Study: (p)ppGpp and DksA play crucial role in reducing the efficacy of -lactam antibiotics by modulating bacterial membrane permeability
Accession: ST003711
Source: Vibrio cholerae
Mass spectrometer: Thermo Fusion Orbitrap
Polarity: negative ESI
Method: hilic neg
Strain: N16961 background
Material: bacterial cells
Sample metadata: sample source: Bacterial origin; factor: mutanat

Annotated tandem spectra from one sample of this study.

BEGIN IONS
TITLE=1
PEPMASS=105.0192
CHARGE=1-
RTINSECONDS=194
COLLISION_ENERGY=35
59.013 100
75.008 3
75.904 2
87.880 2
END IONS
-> Composition C3H5O4-; not identified further.
Assigned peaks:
- m/z 59.013 C2H3O2- loss of CH2O2

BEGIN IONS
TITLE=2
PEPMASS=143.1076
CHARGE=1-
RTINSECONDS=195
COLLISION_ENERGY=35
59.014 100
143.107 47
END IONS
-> Likely formula C8H16O2 ([M-H]-, ion C8H15O2-).
Ranked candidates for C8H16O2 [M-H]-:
- Hexyl acetate, CCCCCCOC(C)=O, p=0.25
- other, p=0.75
Assigned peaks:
- m/z 59.014 C2H3O2- loss of C6H12
- m/z 143.107 C8H15O2- (precursor)

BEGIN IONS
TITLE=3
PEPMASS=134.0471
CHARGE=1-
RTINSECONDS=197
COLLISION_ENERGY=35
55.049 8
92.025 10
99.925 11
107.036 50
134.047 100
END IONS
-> Likely formula C5H5N5 ([M-H]-, ion C5H4N5-).
Ranked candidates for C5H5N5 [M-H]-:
- Adenine, Nc1nc[nH]c2ncnc1-2, p=0.42
- 2-Aminopurine, Nc1ncc2[nH]cnc2n1, p=0.05
- other, p=0.53
Assigned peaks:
- m/z 92.025 C4H2N3- loss of CH2N2
- m/z 107.036 C4H3N4- loss of HCN
- m/z 134.047 C5H4N5- (precursor)

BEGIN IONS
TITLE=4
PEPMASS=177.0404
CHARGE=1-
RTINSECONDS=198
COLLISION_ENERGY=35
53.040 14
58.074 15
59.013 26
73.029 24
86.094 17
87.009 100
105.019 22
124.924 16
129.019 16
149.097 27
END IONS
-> Composition C6H9O6-; not identified further.
Assigned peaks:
- m/z 53.040 C4H5-
- m/z 59.013 C2H3O2-
- m/z 73.029 C3H5O2-
- m/z 87.009 C3H3O3- loss of C3H6O3
- m/z 105.019 C3H5O4- loss of C3H4O2
- m/z 129.019 C5H5O4- loss of CH4O2

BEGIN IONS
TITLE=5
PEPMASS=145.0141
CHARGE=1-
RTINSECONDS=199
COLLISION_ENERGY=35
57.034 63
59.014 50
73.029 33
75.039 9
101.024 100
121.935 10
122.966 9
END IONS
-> Composition C5H5O5-; not identified further.
Assigned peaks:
- m/z 57.034 C3H5O- loss of C2O4
- m/z 59.014 C2H3O2- loss of C3H2O3
- m/z 73.029 C3H5O2- loss of C2O3
- m/z 101.024 C4H5O3- loss of CO2

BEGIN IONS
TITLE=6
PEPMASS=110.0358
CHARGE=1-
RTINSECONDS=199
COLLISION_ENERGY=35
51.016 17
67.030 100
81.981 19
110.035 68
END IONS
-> Likely formula C4H5N3O ([M-H]-, ion C4H4N3O-).
Assigned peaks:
- m/z 67.030 C3H3N2- loss of HNCO
- m/z 110.035 C4H4N3O- (precursor)

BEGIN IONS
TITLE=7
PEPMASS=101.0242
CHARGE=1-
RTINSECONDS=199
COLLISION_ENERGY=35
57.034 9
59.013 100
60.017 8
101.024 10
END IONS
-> Composition C4H5O3-; not identified further.
Assigned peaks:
- m/z 57.034 C3H5O- loss of CO2
- m/z 59.013 C2H3O2- loss of C2H2O
- m/z 101.024 C4H5O3- (precursor)

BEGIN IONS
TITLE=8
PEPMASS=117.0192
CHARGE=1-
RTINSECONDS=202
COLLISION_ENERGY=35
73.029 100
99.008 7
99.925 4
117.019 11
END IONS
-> Likely formula C4H6O4 ([M-H]-, ion C4H5O4-).
Ranked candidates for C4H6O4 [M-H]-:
- Succinic acid, O=C(O)CCC(=O)O, p=0.36
- other, p=0.64
Assigned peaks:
- m/z 73.029 C3H5O2- loss of CO2
- m/z 99.008 C4H3O3- loss of H2O
- m/z 117.019 C4H5O4- (precursor)

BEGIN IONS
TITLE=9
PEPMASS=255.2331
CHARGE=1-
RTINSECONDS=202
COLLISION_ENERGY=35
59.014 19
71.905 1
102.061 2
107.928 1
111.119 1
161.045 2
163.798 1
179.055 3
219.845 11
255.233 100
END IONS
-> Composition C16H31O2-; not identified further.
Ranked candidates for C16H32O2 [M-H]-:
- Tetradecyl acetate, CCCCCCCCCCCCCCOC(C)=O, p=0.15
- tetradecan-2-yl acetate, CCCCCCCCCCCCC(C)OC(C)=O, p=0.07
- tetradecan-7-yl acetate, CCCCCCCC(CCCCCC)OC(C)=O, p=0.04
- tetradecan-6-yl acetate, CCCCCCCCC(CCCCC)OC(C)=O, p=0.04
- other, p=0.70
Assigned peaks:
- m/z 59.014 C2H3O2-
- m/z 255.233 C16H31O2- (precursor)

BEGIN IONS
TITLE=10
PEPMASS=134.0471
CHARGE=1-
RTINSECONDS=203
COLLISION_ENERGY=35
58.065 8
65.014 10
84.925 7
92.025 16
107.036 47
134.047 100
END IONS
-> Likely formula C5H5N5 ([M-H]-, ion C5H4N5-).
Ranked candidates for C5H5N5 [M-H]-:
- Adenine, Nc1nc[nH]c2ncnc1-2, p=0.32
- 1H-Pyrazolo[3,4-d]pyrimidin-4-amine, Nc1ncnc2[nH]ncc12, p=0.03
- other, p=0.65
Assigned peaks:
- m/z 65.014 C3HN2- loss of C2H3N3
- m/z 92.025 C4H2N3- loss of CH2N2
- m/z 107.036 C4H3N4- loss of HCN
- m/z 134.047 C5H4N5- (precursor)

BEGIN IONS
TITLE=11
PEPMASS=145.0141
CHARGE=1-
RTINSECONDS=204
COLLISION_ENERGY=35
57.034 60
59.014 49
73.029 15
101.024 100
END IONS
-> Likely formula C5H6O5 ([M-H]-, ion C5H5O5-).
Ranked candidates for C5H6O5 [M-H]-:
- Alpha-ketoglutaric acid, O=C(O)CCC(=O)C(=O)O, p=0.50
- Acetonedicarboxylic acid, O=C(O)CC(=O)CC(=O)O, p=0.20
- other, p=0.30
Assigned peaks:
- m/z 57.034 C3H5O- loss of C2O4
- m/z 59.014 C2H3O2- loss of C3H2O3
- m/z 73.029 C3H5O2- loss of C2O3
- m/z 101.024 C4H5O3- loss of CO2

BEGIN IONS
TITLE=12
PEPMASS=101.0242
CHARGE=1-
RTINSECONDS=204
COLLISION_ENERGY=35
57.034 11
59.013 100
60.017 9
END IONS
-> Composition C4H5O3-; not identified further.
Assigned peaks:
- m/z 57.034 C3H5O- loss of CO2
- m/z 59.013 C2H3O2- loss of C2H2O

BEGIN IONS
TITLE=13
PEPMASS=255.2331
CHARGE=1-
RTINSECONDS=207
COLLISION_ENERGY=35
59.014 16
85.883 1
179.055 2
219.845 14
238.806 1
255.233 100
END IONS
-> Composition C16H31O2-; not identified further.
Ranked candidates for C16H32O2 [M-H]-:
- Tetradecyl acetate, CCCCCCCCCCCCCCOC(C)=O, p=0.25
- tetradecan-2-yl acetate, CCCCCCCCCCCCC(C)OC(C)=O, p=0.07
- tetradecan-6-yl acetate, CCCCCCCCC(CCCCC)OC(C)=O, p=0.06
- tetradecan-7-yl acetate, CCCCCCCC(CCCCCC)OC(C)=O, p=0.05
- other, p=0.57
Assigned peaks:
- m/z 59.014 C2H3O2-
- m/z 255.233 C16H31O2- (precursor)

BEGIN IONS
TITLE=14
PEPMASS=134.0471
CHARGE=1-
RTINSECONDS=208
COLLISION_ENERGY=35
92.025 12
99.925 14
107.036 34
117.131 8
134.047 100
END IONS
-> Likely formula C5H5N5 ([M-H]-, ion C5H4N5-).
Ranked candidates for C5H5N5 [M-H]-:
- Adenine, Nc1nc[nH]c2ncnc1-2, p=0.32
- other, p=0.68
Assigned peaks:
- m/z 92.025 C4H2N3- loss of CH2N2
- m/z 107.036 C4H3N4- loss of HCN
- m/z 134.047 C5H4N5- (precursor)

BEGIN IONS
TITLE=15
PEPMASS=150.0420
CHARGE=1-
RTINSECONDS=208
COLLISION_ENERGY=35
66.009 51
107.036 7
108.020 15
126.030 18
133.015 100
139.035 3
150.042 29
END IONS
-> Putatively guanine (C5H5N5O, [M-H]-): Nc1nc2nc[nH]c2c(=O)[nH]1. Class: Organoheterocyclic compounds / Imidazopyrimidines.
Assigned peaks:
- m/z 107.036 C4H3N4- loss of HNCO
- m/z 108.020 C4H2N3O- loss of CH2N2
- m/z 150.042 C5H4N5O- (precursor)

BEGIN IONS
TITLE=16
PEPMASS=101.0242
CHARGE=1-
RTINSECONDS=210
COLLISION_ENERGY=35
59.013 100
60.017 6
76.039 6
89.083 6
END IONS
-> Composition C4H5O3-; not identified further.
Assigned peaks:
- m/z 59.013 C2H3O2- loss of C2H2O

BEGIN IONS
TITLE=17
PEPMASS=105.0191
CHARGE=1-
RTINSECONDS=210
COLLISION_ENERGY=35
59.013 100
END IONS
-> Composition C3H5O4-; not identified further.
Assigned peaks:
- m/z 59.013 C2H3O2- loss of CH2O2

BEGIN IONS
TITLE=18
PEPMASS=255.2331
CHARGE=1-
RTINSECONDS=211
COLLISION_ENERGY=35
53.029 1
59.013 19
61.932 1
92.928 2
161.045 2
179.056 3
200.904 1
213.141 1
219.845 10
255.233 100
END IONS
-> Composition C16H31O2-; not identified further.
Ranked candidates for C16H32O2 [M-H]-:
- Tetradecyl acetate, CCCCCCCCCCCCCCOC(C)=O, p=0.15
- tetradecan-2-yl acetate, CCCCCCCCCCCCC(C)OC(C)=O, p=0.05
- other, p=0.80
Assigned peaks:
- m/z 59.013 C2H3O2-
- m/z 255.233 C16H31O2- (precursor)

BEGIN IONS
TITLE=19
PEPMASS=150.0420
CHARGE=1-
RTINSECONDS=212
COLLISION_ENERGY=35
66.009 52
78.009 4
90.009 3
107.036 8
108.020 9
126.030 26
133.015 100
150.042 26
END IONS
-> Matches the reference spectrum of guanine. Formula C5H5N5O, ion [M-H]-, structure Nc1nc2nc[nH]c2c(=O)[nH]1. Compound class: Organoheterocyclic compounds > Imidazopyrimidines.
Assigned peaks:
- m/z 78.009 C3N3- loss of C2H4N2O
- m/z 90.009 C4N3- loss of CH4N2O
- m/z 107.036 C4H3N4- loss of HNCO
- m/z 108.020 C4H2N3O- loss of CH2N2
- m/z 150.042 C5H4N5O- (precursor)

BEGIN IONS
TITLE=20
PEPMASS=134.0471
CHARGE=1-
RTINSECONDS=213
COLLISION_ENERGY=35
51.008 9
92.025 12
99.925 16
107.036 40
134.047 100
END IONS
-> Likely formula C5H5N5 ([M-H]-, ion C5H4N5-).
Ranked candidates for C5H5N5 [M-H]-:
- Adenine, Nc1nc[nH]c2ncnc1-2, p=0.49
- 1H-Pyrazolo[3,4-d]pyrimidin-4-amine, Nc1ncnc2[nH]ncc12, p=0.03
- other, p=0.48
Assigned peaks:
- m/z 92.025 C4H2N3- loss of CH2N2
- m/z 107.036 C4H3N4- loss of HCN
- m/z 134.047 C5H4N5- (precursor)

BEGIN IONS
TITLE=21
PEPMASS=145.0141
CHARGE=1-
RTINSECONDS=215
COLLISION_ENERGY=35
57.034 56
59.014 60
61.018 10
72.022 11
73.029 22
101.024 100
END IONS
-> Likely formula C5H6O5 ([M-H]-, ion C5H5O5-).
Ranked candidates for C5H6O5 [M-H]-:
- Alpha-ketoglutaric acid, O=C(O)CCC(=O)C(=O)O, p=0.50
- Acetonedicarboxylic acid, O=C(O)CC(=O)CC(=O)O, p=0.20
- other, p=0.30
Assigned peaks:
- m/z 57.034 C3H5O- loss of C2O4
- m/z 59.014 C2H3O2- loss of C3H2O3
- m/z 73.029 C3H5O2- loss of C2O3
- m/z 101.024 C4H5O3- loss of CO2

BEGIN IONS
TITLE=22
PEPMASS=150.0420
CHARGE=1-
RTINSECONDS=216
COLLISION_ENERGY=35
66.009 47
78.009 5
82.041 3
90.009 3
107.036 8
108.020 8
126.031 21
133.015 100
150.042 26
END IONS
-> [M-H]-, C5H5N5O, Nc1nc2nc[nH]c2c(=O)[nH]1, guanine [level 2]. (Organoheterocyclic compounds > Imidazopyrimidines).
Assigned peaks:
- m/z 78.009 C3N3- loss of C2H4N2O
- m/z 82.041 C3H4N3- loss of C2N2O
- m/z 90.009 C4N3- loss of CH4N2O
- m/z 107.036 C4H3N4- loss of HNCO
- m/z 108.020 C4H2N3O- loss of CH2N2
- m/z 150.042 C5H4N5O- (precursor)

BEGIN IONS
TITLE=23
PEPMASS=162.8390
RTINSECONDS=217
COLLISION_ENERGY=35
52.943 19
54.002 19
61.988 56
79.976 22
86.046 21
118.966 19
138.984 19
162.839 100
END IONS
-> No confident match or formula.

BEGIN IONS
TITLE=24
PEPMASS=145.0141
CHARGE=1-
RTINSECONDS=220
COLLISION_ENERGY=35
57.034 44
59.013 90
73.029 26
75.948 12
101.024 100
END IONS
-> Composition C5H5O5-; not identified further.
Assigned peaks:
- m/z 57.034 C3H5O- loss of C2O4
- m/z 59.013 C2H3O2- loss of C3H2O3
- m/z 73.029 C3H5O2- loss of C2O3
- m/z 101.024 C4H5O3- loss of CO2

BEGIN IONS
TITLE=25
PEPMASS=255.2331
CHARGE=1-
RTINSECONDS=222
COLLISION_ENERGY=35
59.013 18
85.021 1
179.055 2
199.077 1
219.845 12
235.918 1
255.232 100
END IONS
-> Composition C16H31O2-; not identified further. Possibly formed in the source.
Assigned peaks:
- m/z 59.013 C2H3O2-
- m/z 255.232 C16H31O2- (precursor)

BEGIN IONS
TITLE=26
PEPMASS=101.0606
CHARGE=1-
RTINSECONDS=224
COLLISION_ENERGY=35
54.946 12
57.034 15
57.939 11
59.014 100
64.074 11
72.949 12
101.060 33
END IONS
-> Likely formula C5H10O2 ([M-H]-, ion C5H9O2-).
Assigned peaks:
- m/z 57.034 C3H5O- loss of C2H4O
- m/z 59.014 C2H3O2- loss of C3H6
- m/z 101.060 C5H9O2- (precursor)

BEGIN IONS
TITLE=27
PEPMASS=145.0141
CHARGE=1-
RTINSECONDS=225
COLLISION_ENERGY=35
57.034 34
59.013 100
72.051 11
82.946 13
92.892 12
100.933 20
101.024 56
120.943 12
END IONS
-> Composition C5H5O5-; not identified further.
Assigned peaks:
- m/z 57.034 C3H5O- loss of C2O4
- m/z 59.013 C2H3O2- loss of C3H2O3
- m/z 101.024 C4H5O3- loss of CO2

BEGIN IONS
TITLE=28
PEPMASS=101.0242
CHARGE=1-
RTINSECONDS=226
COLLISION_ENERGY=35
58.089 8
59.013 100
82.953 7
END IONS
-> Composition C4H5O3-; not identified further.
Assigned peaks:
- m/z 59.013 C2H3O2- loss of C2H2O

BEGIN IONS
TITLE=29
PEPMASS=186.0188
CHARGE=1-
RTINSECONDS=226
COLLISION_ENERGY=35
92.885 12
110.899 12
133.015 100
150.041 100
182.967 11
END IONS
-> Composition C5H5ClN5O-; not identified further.
Ranked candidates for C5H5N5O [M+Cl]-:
- guanine, Nc1nc(O)c2[nH]cnc2n1, p=0.35
- other, p=0.65
Assigned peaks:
- m/z 150.041 C5H4N5O- loss of HCl

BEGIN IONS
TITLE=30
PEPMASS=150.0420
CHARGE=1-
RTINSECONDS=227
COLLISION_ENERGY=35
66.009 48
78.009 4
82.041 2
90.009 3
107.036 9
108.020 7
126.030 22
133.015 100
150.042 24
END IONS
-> [M-H]- of guanine (C5H5N5O); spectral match. Nc1nc2nc[nH]c2c(=O)[nH]1. (Organoheterocyclic compounds / Imidazopyrimidines) Possibly an in-source product of 29.
Assigned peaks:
- m/z 78.009 C3N3- loss of C2H4N2O
- m/z 82.041 C3H4N3- loss of C2N2O
- m/z 90.009 C4N3- loss of CH4N2O
- m/z 107.036 C4H3N4- loss of HNCO
- m/z 108.020 C4H2N3O- loss of CH2N2
- m/z 150.042 C5H4N5O- (precursor)

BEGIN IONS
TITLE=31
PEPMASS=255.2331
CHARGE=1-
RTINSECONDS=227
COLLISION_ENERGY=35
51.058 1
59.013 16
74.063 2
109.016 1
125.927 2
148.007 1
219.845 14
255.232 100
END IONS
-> Composition C16H31O2-; not identified further. Possibly formed in the source.
Assigned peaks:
- m/z 59.013 C2H3O2-
- m/z 255.232 C16H31O2- (precursor)

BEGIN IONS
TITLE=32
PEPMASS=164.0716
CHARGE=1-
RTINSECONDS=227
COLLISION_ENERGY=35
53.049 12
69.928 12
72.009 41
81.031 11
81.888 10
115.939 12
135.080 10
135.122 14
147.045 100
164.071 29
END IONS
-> Likely formula C9H11NO2 ([M-H]-, ion C9H10NO2-).
Ranked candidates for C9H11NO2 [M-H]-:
- Phenylalanine, NC(Cc1ccccc1)C(=O)O, p=0.47
- other, p=0.53
Assigned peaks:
- m/z 72.009 C2H2NO2- loss of C7H8
- m/z 147.045 C9H7O2- loss of NH3
- m/z 164.071 C9H10NO2- (precursor)

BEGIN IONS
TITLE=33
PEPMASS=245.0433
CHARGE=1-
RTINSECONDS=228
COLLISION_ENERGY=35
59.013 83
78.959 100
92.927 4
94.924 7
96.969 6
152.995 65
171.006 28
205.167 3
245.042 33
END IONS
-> Composition C6H14O8P-; not identified further. Likely class: Organic phosphoric acids and derivatives.
Assigned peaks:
- m/z 59.013 C2H3O2-
- m/z 78.959 O3P-
- m/z 96.969 H2O4P-
- m/z 152.995 C3H6O5P- loss of C3H8O3
- m/z 171.006 C3H8O6P- loss of C3H6O2
- m/z 245.042 C6H14O8P- (precursor)

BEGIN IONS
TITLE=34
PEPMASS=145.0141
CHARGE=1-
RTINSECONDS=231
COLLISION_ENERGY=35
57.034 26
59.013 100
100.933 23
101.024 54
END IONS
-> Composition C5H5O5-; not identified further.
Assigned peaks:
- m/z 57.034 C3H5O- loss of C2O4
- m/z 59.013 C2H3O2- loss of C3H2O3
- m/z 101.024 C4H5O3- loss of CO2

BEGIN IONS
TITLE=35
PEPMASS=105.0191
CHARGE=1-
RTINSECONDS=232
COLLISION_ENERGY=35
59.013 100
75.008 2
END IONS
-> Composition C3H5O4-; not identified further.
Assigned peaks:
- m/z 59.013 C2H3O2- loss of CH2O2

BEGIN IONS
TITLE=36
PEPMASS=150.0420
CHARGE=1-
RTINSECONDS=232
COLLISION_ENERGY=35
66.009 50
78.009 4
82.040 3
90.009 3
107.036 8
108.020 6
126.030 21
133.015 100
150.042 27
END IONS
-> guanine, C5H5N5O, [M-H]-, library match (level 2). SMILES Nc1nc2nc[nH]c2c(=O)[nH]1. Class: Organoheterocyclic compounds / Imidazopyrimidines.
Assigned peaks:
- m/z 78.009 C3N3- loss of C2H4N2O
- m/z 82.040 C3H4N3- loss of C2N2O
- m/z 90.009 C4N3- loss of CH4N2O
- m/z 107.036 C4H3N4- loss of HNCO
- m/z 108.020 C4H2N3O- loss of CH2N2
- m/z 150.042 C5H4N5O- (precursor)

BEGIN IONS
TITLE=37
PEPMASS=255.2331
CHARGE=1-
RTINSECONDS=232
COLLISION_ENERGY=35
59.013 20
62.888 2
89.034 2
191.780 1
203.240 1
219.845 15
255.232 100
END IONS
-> Composition C16H31O2-; not identified further.
Ranked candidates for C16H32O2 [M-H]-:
- tetradecan-2-yl acetate, CCCCCCCCCCCCC(C)OC(C)=O, p=0.08
- Tetradecyl acetate, CCCCCCCCCCCCCCOC(C)=O, p=0.06
- tetradecan-6-yl acetate, CCCCCCCCC(CCCCC)OC(C)=O, p=0.05
- tetradecan-7-yl acetate, CCCCCCCC(CCCCCC)OC(C)=O, p=0.04
- other, p=0.77
Assigned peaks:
- m/z 59.013 C2H3O2-
- m/z 255.232 C16H31O2- (precursor)

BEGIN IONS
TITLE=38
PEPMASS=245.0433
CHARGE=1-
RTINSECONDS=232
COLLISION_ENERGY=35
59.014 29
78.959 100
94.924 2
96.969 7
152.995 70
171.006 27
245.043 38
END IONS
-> Composition C6H14O8P-; not identified further.
Assigned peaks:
- m/z 59.014 C2H3O2-
- m/z 78.959 O3P-
- m/z 96.969 H2O4P-
- m/z 152.995 C3H6O5P- loss of C3H8O3
- m/z 171.006 C3H8O6P- loss of C3H6O2
- m/z 245.043 C6H14O8P- (precursor)
